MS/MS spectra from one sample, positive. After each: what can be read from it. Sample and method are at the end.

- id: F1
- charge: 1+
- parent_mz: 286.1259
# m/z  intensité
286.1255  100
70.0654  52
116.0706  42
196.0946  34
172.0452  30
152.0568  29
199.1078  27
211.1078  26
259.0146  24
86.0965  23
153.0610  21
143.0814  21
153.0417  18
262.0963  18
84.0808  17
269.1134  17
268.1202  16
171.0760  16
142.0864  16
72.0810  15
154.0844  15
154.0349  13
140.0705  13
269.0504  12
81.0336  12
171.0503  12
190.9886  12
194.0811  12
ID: Likely formula C11H21NO6 ([M+Na]+, ion C11H21NNaO6+). Likely class: Carboxylic acids and derivatives. Another ion of the same compound would help confirm this. (p = 0.92). RT 25 s.
Annotated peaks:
m/z 70.0654 C4H8N+
m/z 72.0810 C4H10N+
m/z 81.0336 C5H5O+
m/z 84.0808 C5H10N+
m/z 86.0965 C5H12N+
m/z 116.0706 C5H10NO2+
m/z 140.0705 C7H10NO2+
m/z 142.0864 C7H12NO2+
m/z 153.0417 C7H7NO3+•
m/z 154.0349 C3H8NO6+
m/z 154.0844 C6H13NNaO2+
m/z 194.0811 C10H12NO3+
m/z 196.0946 C8H15NNaO3+
m/z 286.1255 precursor

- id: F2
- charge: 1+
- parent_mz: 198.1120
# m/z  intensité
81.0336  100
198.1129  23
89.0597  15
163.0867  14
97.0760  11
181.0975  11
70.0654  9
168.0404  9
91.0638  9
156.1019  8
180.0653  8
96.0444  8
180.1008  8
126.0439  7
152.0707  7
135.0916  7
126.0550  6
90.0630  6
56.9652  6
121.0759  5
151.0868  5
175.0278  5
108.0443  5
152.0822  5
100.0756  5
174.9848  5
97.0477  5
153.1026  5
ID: The ion is C10H16NO3+. (p = 0.99). RT 29 s.
Annotated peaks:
m/z 70.0654 C4H8N+
m/z 81.0336 C5H5O+
m/z 89.0597 C4H9O2+
m/z 96.0444 C5H6NO+
m/z 100.0756 C5H10NO+
m/z 108.0443 C6H6NO+
m/z 126.0550 C6H8NO2+
m/z 152.0707 C8H10NO2+
m/z 156.1019 C8H14NO2+
m/z 180.1008 C10H14NO2+
m/z 198.1129 precursor

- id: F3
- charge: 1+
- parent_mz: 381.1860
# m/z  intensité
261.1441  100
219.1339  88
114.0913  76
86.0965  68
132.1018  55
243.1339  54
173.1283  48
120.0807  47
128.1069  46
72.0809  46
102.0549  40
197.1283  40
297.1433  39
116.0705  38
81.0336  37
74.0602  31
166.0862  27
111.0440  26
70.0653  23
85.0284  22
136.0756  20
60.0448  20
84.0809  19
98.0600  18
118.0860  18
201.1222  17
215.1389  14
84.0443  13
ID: Likely formula C15H28N2O9 ([M+H]+, ion C15H29N2O9+). (p = 0.92). RT 33 s.
Annotated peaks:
m/z 60.0448 C2H6NO+
m/z 70.0653 C4H8N+
m/z 72.0809 C4H10N+
m/z 74.0602 C3H8NO+
m/z 81.0336 C5H5O+
m/z 84.0443 C4H6NO+
m/z 84.0809 C5H10N+
m/z 85.0284 C4H5O2+
m/z 86.0965 C5H12N+
m/z 98.0600 C5H8NO+
m/z 102.0549 C4H8NO2+
m/z 111.0440 C6H7O2+
m/z 114.0913 C6H12NO+
m/z 116.0705 C5H10NO2+
m/z 118.0860 C5H12NO2+
m/z 120.0807 C8H10N+
m/z 128.1069 C7H14NO+
m/z 132.1018 C6H14NO2+
m/z 136.0756 C8H10NO+
m/z 166.0862 C9H12NO2+
m/z 173.1283 C8H17N2O2+
m/z 197.1283 C10H17N2O2+
m/z 201.1222 C9H17N2O3+
m/z 215.1389 C10H19N2O3+
m/z 219.1339 C9H19N2O4+
m/z 243.1339 C11H19N2O4+
m/z 261.1441 C11H21N2O5+
m/z 297.1433 C14H21N2O5+

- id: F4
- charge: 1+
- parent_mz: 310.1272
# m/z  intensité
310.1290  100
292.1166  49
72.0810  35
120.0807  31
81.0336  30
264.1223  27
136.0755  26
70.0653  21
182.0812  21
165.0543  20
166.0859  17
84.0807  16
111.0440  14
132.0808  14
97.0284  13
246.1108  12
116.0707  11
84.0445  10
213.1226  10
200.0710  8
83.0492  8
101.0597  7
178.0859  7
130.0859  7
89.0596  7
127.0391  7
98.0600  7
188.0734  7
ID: Likely formula C15H19NO6 ([M+H]+, ion C15H20NO6+). (p = 0.84). RT 33 s.
Annotated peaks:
m/z 70.0653 C4H8N+
m/z 72.0810 C4H10N+
m/z 81.0336 C5H5O+
m/z 83.0492 C5H7O+
m/z 84.0445 C4H6NO+
m/z 84.0807 C5H10N+
m/z 89.0596 C4H9O2+
m/z 97.0284 C5H5O2+
m/z 98.0600 C5H8NO+
m/z 101.0597 C5H9O2+
m/z 111.0440 C6H7O2+
m/z 116.0707 C5H10NO2+
m/z 120.0807 C8H10N+
m/z 127.0391 C6H7O3+
m/z 130.0859 C6H12NO2+
m/z 132.0808 C9H10N+
m/z 136.0755 C8H10NO+
m/z 165.0543 C9H9O3+
m/z 166.0859 C9H12NO2+
m/z 178.0859 C10H12NO2+
m/z 182.0812 C9H12NO3+
m/z 200.0710 C12H10NO2+
m/z 264.1223 C14H18NO4+
m/z 292.1166 C15H18NO5+
m/z 310.1290 precursor

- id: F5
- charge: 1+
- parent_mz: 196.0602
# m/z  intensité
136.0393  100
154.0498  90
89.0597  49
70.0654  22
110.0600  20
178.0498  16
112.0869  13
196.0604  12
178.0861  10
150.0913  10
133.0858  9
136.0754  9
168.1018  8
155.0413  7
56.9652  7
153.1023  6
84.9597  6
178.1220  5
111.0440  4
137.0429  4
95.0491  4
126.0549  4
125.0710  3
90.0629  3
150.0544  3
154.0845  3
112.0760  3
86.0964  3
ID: Likely formula C9H9NO4 ([M+H]+, ion C9H10NO4+). (p = 0.99). RT 61 s.
Annotated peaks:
m/z 110.0600 C6H8NO+
m/z 111.0440 C6H7O2+
m/z 136.0393 C7H6NO2+
m/z 154.0498 C7H8NO3+
m/z 178.0498 C9H8NO3+
m/z 196.0604 precursor
Candidates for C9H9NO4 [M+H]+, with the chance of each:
3-Acetamido-4-hydroxybenzoic acid, CC(=O)Nc1cc(C(=O)O)ccc1O: 0.13
something else: 0.87

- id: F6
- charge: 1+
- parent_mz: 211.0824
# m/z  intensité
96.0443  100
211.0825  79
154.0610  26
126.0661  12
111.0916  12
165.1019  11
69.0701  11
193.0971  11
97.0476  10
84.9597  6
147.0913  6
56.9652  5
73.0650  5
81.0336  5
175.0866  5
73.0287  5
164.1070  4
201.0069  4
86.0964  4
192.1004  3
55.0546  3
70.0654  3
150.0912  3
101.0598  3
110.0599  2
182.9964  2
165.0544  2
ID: Likely formula C8H10N4O3 ([M+H]+, ion C8H11N4O3+). (p = 0.98). RT 63 s.
Annotated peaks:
m/z 69.0701 C5H9+
m/z 73.0287 C3H5O2+
m/z 73.0650 C4H9O+
m/z 81.0336 C5H5O+
m/z 96.0443 C5H6NO+
m/z 111.0916 C6H11N2+
m/z 126.0661 C5H8N3O+
m/z 154.0610 C6H8N3O2+
m/z 211.0825 precursor
Candidates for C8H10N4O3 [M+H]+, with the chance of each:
1,3,7-trimethyluric acid, Cn1c(=O)c2c(nc(O)n2C)n(C)c1=O: 0.17
1,3,9-trimethyluric acid, Cn1c(=O)c2[nH]c(=O)n(C)c2n(C)c1=O: 0.06
something else: 0.77

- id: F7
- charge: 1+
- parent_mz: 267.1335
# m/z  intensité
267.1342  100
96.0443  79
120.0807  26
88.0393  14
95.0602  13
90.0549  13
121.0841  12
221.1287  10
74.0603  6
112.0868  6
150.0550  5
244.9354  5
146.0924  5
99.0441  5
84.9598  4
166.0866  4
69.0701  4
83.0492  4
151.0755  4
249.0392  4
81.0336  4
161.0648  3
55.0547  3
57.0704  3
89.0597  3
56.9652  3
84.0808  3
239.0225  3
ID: Likely formula C13H18N2O4 ([M+H]+, ion C13H19N2O4+). (p = 0.95). RT 80 s.
Annotated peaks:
m/z 55.0547 C4H7+
m/z 57.0704 C4H9+
m/z 69.0701 C5H9+
m/z 74.0603 C3H8NO+
m/z 81.0336 C5H5O+
m/z 83.0492 C5H7O+
m/z 88.0393 C3H6NO2+
m/z 89.0597 C4H9O2+
m/z 90.0549 C3H8NO2+
m/z 95.0602 C5H7N2+
m/z 96.0443 C5H6NO+
m/z 99.0441 C5H7O2+
m/z 120.0807 C8H10N+
m/z 150.0550 C8H8NO2+
m/z 151.0755 C9H11O2+
m/z 166.0866 C9H12NO2+
m/z 221.1287 C12H17N2O2+
m/z 267.1342 precursor
Candidates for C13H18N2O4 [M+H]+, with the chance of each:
H-Thr-Phe-OH, CC(O)C(N)C(=O)NC(Cc1ccccc1)C(=O)O: 0.07
3-methyl-2-(2-pyridin-3-yloxypropanoylamino)butanoic acid, CC(Oc1cccnc1)C(=O)NC(C(=O)O)C(C)C: 0.04
something else: 0.89

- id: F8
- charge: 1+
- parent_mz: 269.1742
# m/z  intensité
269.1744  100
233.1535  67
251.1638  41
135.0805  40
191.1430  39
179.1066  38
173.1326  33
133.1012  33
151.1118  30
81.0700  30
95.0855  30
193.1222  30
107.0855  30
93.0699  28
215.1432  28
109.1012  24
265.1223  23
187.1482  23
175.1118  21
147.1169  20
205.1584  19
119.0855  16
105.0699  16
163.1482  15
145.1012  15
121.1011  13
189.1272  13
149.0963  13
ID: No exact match. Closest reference: Dihydroartemisinin, CC1CCC2C(C)C(O)OC3OC4(C)CCC1C32OO4 ([M+H-H2O]+ 267.1591), shifted by +2.0157 (+H2). Ion formula C15H25O4+. The link is tentative. RT 130 s.
Annotated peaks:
m/z 81.0700 C6H9+
m/z 93.0699 C7H9+
m/z 95.0855 C7H11+
m/z 105.0699 C8H9+
m/z 107.0855 C8H11+
m/z 109.1012 C8H13+
m/z 119.0855 C9H11+
m/z 121.1011 C9H13+
m/z 135.0805 C9H11O+
m/z 145.1012 C11H13+
m/z 147.1169 C11H15+
m/z 149.0963 C10H13O+
m/z 151.1118 C10H15O+
m/z 163.1482 C12H19+
m/z 173.1326 C13H17+
m/z 175.1118 C12H15O+
m/z 187.1482 C14H19+
m/z 189.1272 C13H17O+
m/z 191.1430 C13H19O+
m/z 193.1222 C12H17O2+
m/z 205.1584 C14H21O+
m/z 215.1432 C15H19O+
m/z 233.1535 C15H21O2+
m/z 251.1638 C15H23O3+
m/z 269.1744 precursor

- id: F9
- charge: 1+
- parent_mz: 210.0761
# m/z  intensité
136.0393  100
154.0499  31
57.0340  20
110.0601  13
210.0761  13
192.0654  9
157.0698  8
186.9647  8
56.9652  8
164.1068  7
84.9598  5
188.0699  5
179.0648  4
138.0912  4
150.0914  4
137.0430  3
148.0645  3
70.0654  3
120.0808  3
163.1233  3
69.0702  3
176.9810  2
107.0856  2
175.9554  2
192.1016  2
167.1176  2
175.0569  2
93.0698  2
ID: Level 4: C10H11NO4 | [M+H]+. RT 135 s.
Annotated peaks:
m/z 57.0340 C3H5O+
m/z 110.0601 C6H8NO+
m/z 136.0393 C7H6NO2+
m/z 154.0499 C7H8NO3+
m/z 192.0654 C10H10NO3+
m/z 210.0761 precursor

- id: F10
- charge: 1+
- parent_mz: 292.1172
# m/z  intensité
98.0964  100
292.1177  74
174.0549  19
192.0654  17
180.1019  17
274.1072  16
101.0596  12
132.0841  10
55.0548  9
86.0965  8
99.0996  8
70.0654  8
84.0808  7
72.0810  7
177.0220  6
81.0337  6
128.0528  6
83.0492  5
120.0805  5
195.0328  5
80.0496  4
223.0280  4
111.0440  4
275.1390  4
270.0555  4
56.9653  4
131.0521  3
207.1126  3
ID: Tentative composition C15H18NO5+. (p = 0.65). RT 136 s.
Annotated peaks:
m/z 55.0548 C4H7+
m/z 70.0654 C4H8N+
m/z 72.0810 C4H10N+
m/z 80.0496 C5H6N+
m/z 81.0337 C5H5O+
m/z 83.0492 C5H7O+
m/z 84.0808 C5H10N+
m/z 86.0965 C5H12N+
m/z 98.0964 C6H12N+
m/z 101.0596 C5H9O2+
m/z 111.0440 C6H7O2+
m/z 120.0805 C8H10N+
m/z 174.0549 C10H8NO2+
m/z 180.1019 C10H14NO2+
m/z 192.0654 C10H10NO3+
m/z 274.1072 C15H16NO4+
m/z 292.1177 precursor

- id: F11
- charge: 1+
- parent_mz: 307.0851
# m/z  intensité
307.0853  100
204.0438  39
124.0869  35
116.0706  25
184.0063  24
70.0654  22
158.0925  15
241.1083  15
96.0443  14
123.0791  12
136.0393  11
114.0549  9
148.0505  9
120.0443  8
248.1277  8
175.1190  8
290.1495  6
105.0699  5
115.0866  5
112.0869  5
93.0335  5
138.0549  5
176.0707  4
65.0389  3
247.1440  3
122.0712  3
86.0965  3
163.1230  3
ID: Likely formula C13H14N4O3S ([M+H]+, ion C13H15N4O3S+). (p = 0.99). RT 139 s.
Annotated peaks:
m/z 65.0389 C5H5+
m/z 70.0654 C4H8N+
m/z 93.0335 C6H5O+
m/z 96.0443 C5H6NO+
m/z 105.0699 C8H9+
m/z 112.0869 C5H10N3+
m/z 114.0549 C5H8NO2+
m/z 115.0866 C5H11N2O+
m/z 116.0706 C5H10NO2+
m/z 120.0443 C7H6NO+
m/z 122.0712 C6H8N3+
m/z 123.0791 C6H9N3+•
m/z 124.0869 C6H10N3+
m/z 136.0393 C7H6NO2+
m/z 138.0549 C7H8NO2+
m/z 148.0505 C7H6N3O+
m/z 163.1230 C10H15N2+
m/z 176.0707 C10H10NO2+
m/z 184.0063 C7H6NO3S+
m/z 204.0438 C6H10N3O3S+
m/z 241.1083 C13H13N4O+
m/z 307.0853 precursor
Candidates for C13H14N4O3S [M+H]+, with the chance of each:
Cc1cc(C)nc(NS(=O)(=O)c2ccc(NC=O)cc2)n1: 0.44
formylsulfamethin, Cc1cc(NS(=O)(=O)c2ccc(NC=O)cc2)nc(C)n1: 0.20
C=Nc1ccc(S(=O)(=O)Nc2nc(C)cc(C)n2)cc1O (in silico): 0.04
something else: 0.32

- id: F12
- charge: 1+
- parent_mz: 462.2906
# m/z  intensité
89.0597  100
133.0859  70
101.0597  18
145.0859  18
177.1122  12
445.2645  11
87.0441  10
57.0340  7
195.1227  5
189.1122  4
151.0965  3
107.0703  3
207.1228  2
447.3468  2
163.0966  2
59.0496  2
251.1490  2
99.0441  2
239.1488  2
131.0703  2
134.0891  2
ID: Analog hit: undecaethylene glycol | OCCOCCOCCOCCOCCOCCOCCOCCOCCOCCOCCO | [M+NH4]+ | delta -58.0419 | -C3H6O. Ion C19H44NO11+, neutral C19H40O11. Treat the relationship as a lead only. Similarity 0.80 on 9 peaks. RT 147 s.
Annotated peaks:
m/z 87.0441 C4H7O2+
m/z 89.0597 C4H9O2+
m/z 131.0703 C6H11O3+
m/z 163.0966 C7H15O4+
m/z 177.1122 C8H17O4+
m/z 445.2645 C19H41O11+

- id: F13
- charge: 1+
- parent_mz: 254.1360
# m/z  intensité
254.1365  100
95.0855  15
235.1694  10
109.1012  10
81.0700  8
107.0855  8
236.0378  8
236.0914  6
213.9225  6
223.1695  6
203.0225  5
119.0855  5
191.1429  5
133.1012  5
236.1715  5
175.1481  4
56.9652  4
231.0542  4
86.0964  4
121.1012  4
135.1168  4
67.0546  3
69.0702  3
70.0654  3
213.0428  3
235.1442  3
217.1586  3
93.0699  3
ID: Likely formula C11H21NO4 ([M+Na]+, ion C11H21NNaO4+). Another ion of the same compound would help confirm this. (p = 0.93). RT 152 s.
Annotated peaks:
m/z 67.0546 C5H7+
m/z 69.0702 C5H9+
m/z 70.0654 C4H8N+
m/z 81.0700 C6H9+
m/z 86.0964 C5H12N+
m/z 93.0699 C7H9+
m/z 95.0855 C7H11+
m/z 107.0855 C8H11+
m/z 109.1012 C8H13+
m/z 119.0855 C9H11+
m/z 121.1012 C9H13+
m/z 135.1168 C10H15+
m/z 254.1365 precursor

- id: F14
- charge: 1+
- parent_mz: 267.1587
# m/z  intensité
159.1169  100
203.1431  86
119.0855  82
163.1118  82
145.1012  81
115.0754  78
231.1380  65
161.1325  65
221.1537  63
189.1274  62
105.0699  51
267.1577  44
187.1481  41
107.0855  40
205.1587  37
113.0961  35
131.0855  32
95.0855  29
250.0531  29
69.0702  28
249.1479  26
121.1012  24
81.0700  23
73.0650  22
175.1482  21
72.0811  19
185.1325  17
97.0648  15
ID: The ion is C15H23O4+. (p = 1.00). RT 173 s.
Annotated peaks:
m/z 69.0702 C5H9+
m/z 73.0650 C4H9O+
m/z 81.0700 C6H9+
m/z 95.0855 C7H11+
m/z 97.0648 C6H9O+
m/z 105.0699 C8H9+
m/z 107.0855 C8H11+
m/z 113.0961 C7H13O+
m/z 115.0754 C6H11O2+
m/z 119.0855 C9H11+
m/z 121.1012 C9H13+
m/z 131.0855 C10H11+
m/z 145.1012 C11H13+
m/z 159.1169 C12H15+
m/z 161.1325 C12H17+
m/z 163.1118 C11H15O+
m/z 175.1482 C13H19+
m/z 185.1325 C14H17+
m/z 187.1481 C14H19+
m/z 189.1274 C13H17O+
m/z 203.1431 C14H19O+
m/z 205.1587 C14H21O+
m/z 221.1537 C14H21O2+
m/z 231.1380 C15H19O2+
m/z 249.1479 C15H21O3+
m/z 267.1577 precursor

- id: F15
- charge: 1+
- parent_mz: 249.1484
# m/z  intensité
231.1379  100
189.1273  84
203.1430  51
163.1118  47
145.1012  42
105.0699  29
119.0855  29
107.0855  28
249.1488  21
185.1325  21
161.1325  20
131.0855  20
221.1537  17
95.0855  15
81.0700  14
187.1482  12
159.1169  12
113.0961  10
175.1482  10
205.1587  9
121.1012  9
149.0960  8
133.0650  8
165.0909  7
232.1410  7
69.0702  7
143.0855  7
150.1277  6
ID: The ion is C15H21O3+. (p = 1.00) Co-elutes with F14, which gives this ion as a fragment: possibly formed in the source. RT 174 s.
Annotated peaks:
m/z 69.0702 C5H9+
m/z 81.0700 C6H9+
m/z 95.0855 C7H11+
m/z 105.0699 C8H9+
m/z 107.0855 C8H11+
m/z 113.0961 C7H13O+
m/z 119.0855 C9H11+
m/z 121.1012 C9H13+
m/z 131.0855 C10H11+
m/z 133.0650 C9H9O+
m/z 143.0855 C11H11+
m/z 145.1012 C11H13+
m/z 149.0960 C10H13O+
m/z 159.1169 C12H15+
m/z 161.1325 C12H17+
m/z 163.1118 C11H15O+
m/z 165.0909 C10H13O2+
m/z 175.1482 C13H19+
m/z 185.1325 C14H17+
m/z 187.1482 C14H19+
m/z 189.1273 C13H17O+
m/z 203.1430 C14H19O+
m/z 205.1587 C14H21O+
m/z 221.1537 C14H21O2+
m/z 231.1379 C15H19O2+
m/z 249.1488 precursor

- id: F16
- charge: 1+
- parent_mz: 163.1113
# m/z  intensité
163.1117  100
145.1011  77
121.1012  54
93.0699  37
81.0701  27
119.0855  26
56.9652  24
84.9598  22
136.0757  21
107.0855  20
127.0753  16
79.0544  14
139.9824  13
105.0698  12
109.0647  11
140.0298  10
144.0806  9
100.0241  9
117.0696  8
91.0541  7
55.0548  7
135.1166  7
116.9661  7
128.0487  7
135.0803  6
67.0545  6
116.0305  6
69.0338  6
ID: The ion is C11H15O+. (p = 1.00). RT 180 s.
Annotated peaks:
m/z 55.0548 C4H7+
m/z 67.0545 C5H7+
m/z 69.0338 C4H5O+
m/z 79.0544 C6H7+
m/z 81.0701 C6H9+
m/z 91.0541 C7H7+
m/z 93.0699 C7H9+
m/z 105.0698 C8H9+
m/z 107.0855 C8H11+
m/z 109.0647 C7H9O+
m/z 117.0696 C9H9+
m/z 119.0855 C9H11+
m/z 121.1012 C9H13+
m/z 135.0803 C9H11O+
m/z 135.1166 C10H15+
m/z 145.1011 C11H13+
m/z 163.1117 precursor

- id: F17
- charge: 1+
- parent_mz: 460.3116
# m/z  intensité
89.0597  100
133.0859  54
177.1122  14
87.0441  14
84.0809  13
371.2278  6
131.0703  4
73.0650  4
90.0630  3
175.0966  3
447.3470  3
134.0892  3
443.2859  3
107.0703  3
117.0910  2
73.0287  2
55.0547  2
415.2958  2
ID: Likely formula C20H42O10 ([M+NH4]+, ion C20H46NO10+). (p = 0.96). RT 184 s.
Annotated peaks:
m/z 73.0650 C4H9O+
m/z 87.0441 C4H7O2+
m/z 89.0597 C4H9O2+
m/z 131.0703 C6H11O3+
m/z 177.1122 C8H17O4+
m/z 371.2278 C16H35O9+
Candidates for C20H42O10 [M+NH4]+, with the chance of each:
OCCOCCOCCOCCOCCCCOCCOCCOCCOCCO: 0.48
PEG-10EO, CCOCCOCCOCCOCCOCCOCCOCCOCCOCCO: 0.08
something else: 0.44

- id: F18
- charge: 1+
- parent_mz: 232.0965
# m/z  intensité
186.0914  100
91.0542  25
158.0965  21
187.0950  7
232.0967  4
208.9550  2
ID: Likely formula C13H13NO3 ([M+H]+, ion C13H14NO3+). (p = 0.89). RT 188 s.
Annotated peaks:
m/z 91.0542 C7H7+
m/z 158.0965 C11H12N+
m/z 186.0914 C12H12NO+
m/z 232.0967 precursor

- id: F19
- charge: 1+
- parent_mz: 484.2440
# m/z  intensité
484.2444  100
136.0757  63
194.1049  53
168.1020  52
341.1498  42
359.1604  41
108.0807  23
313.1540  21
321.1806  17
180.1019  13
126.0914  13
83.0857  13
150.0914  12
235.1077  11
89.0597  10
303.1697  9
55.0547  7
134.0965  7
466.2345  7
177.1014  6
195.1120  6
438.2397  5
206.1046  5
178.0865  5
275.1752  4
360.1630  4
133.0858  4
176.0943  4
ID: The ion is C26H34N3O6+. (p = 0.92). RT 200 s.
Annotated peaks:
m/z 55.0547 C4H7+
m/z 83.0857 C6H11+
m/z 108.0807 C7H10N+
m/z 126.0914 C7H12NO+
m/z 134.0965 C9H12N+
m/z 136.0757 C8H10NO+
m/z 150.0914 C9H12NO+
m/z 168.1020 C9H14NO2+
m/z 177.1014 C10H13N2O+
m/z 178.0865 C10H12NO2+
m/z 180.1019 C10H14NO2+
m/z 194.1049 C10H14N2O2+•
m/z 195.1120 C10H15N2O2+
m/z 235.1077 C12H15N2O3+
m/z 275.1752 C16H23N2O2+
m/z 303.1697 C17H23N2O3+
m/z 313.1540 C18H21N2O3+
m/z 321.1806 C17H25N2O4+
m/z 341.1498 C19H21N2O4+
m/z 359.1604 C19H23N2O5+
m/z 438.2397 C25H32N3O4+
m/z 466.2345 C26H32N3O5+
m/z 484.2444 precursor

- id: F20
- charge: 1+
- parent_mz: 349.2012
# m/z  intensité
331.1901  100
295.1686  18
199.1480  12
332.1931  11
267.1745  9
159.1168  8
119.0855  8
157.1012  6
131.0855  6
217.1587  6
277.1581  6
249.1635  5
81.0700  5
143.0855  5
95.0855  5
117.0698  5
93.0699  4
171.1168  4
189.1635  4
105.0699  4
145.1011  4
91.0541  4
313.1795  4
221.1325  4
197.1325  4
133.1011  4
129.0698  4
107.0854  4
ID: Likely formula C20H28O5 ([M+H]+, ion C20H29O5+). (p = 0.93). RT 201 s.
Annotated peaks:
m/z 81.0700 C6H9+
m/z 91.0541 C7H7+
m/z 93.0699 C7H9+
m/z 95.0855 C7H11+
m/z 105.0699 C8H9+
m/z 117.0698 C9H9+
m/z 119.0855 C9H11+
m/z 131.0855 C10H11+
m/z 143.0855 C11H11+
m/z 145.1011 C11H13+
m/z 157.1012 C12H13+
m/z 159.1168 C12H15+
m/z 171.1168 C13H15+
m/z 189.1635 C14H21+
m/z 199.1480 C15H19+
m/z 217.1587 C15H21O+
m/z 249.1635 C19H21+
m/z 267.1745 C19H23O+
m/z 277.1581 C20H21O+
m/z 295.1686 C20H23O2+
m/z 331.1901 C20H27O4+

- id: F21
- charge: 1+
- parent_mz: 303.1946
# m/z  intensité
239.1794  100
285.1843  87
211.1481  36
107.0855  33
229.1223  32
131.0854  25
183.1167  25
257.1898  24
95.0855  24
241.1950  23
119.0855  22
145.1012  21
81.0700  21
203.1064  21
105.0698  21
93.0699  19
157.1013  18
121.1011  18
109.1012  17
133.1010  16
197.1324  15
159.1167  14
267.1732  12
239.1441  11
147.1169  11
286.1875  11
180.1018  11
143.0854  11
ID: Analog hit: parthenolide | C=C1C(=O)OC2C1CCC(C)=CCCC1(C)OC21 | [M+H]+ | delta +54.0470 | +C4H6. Likely C19H26O3, observed as [M+H]+. The scaffold is a hypothesis. RT 222 s.
Annotated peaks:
m/z 81.0700 C6H9+
m/z 93.0699 C7H9+
m/z 95.0855 C7H11+
m/z 105.0698 C8H9+
m/z 107.0855 C8H11+
m/z 109.1012 C8H13+
m/z 119.0855 C9H11+
m/z 121.1011 C9H13+
m/z 131.0854 C10H11+
m/z 143.0854 C11H11+
m/z 145.1012 C11H13+
m/z 147.1169 C11H15+
m/z 157.1013 C12H13+
m/z 159.1167 C12H15+
m/z 183.1167 C14H15+
m/z 197.1324 C15H17+
m/z 203.1064 C13H15O2+
m/z 211.1481 C16H19+
m/z 229.1223 C15H17O2+
m/z 239.1794 C18H23+
m/z 241.1950 C18H25+
m/z 257.1898 C18H25O+
m/z 267.1732 C19H23O+
m/z 285.1843 C19H25O2+

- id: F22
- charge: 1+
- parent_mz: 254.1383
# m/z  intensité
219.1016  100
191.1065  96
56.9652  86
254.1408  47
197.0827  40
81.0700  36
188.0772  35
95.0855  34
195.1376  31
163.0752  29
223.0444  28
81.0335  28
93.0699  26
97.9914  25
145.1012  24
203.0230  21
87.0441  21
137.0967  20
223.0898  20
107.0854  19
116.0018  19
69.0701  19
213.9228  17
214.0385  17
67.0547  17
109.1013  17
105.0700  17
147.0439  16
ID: Likely formula C13H16O4 ([M+NH4]+, ion C13H20NO4+). (p = 0.96). RT 226 s.
Annotated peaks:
m/z 67.0547 C5H7+
m/z 69.0701 C5H9+
m/z 81.0335 C5H5O+
m/z 81.0700 C6H9+
m/z 87.0441 C4H7O2+
m/z 93.0699 C7H9+
m/z 95.0855 C7H11+
m/z 105.0700 C8H9+
m/z 107.0854 C8H11+
m/z 109.1013 C8H13+
m/z 137.0967 C9H13O+
m/z 145.1012 C11H13+
m/z 163.0752 C10H11O2+
m/z 191.1065 C12H15O2+
m/z 195.1376 C12H19O2+
m/z 219.1016 C13H15O3+
m/z 254.1408 precursor
Candidates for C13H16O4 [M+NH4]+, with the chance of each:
Ibuprofen carboxy acid, CC(Cc1ccc(C(C)C(=O)O)cc1)C(=O)O: 0.14
something else: 0.86

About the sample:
Organism or sample type: Homo sapiens
Acquired on: Q Exactive
Study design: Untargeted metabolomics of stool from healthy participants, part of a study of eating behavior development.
Clinical group: healthy
Extract: ethanol-water (9:1)
Material: stool
Method: C18 RP-UHPLC, Q Exactive, positive mode
Project: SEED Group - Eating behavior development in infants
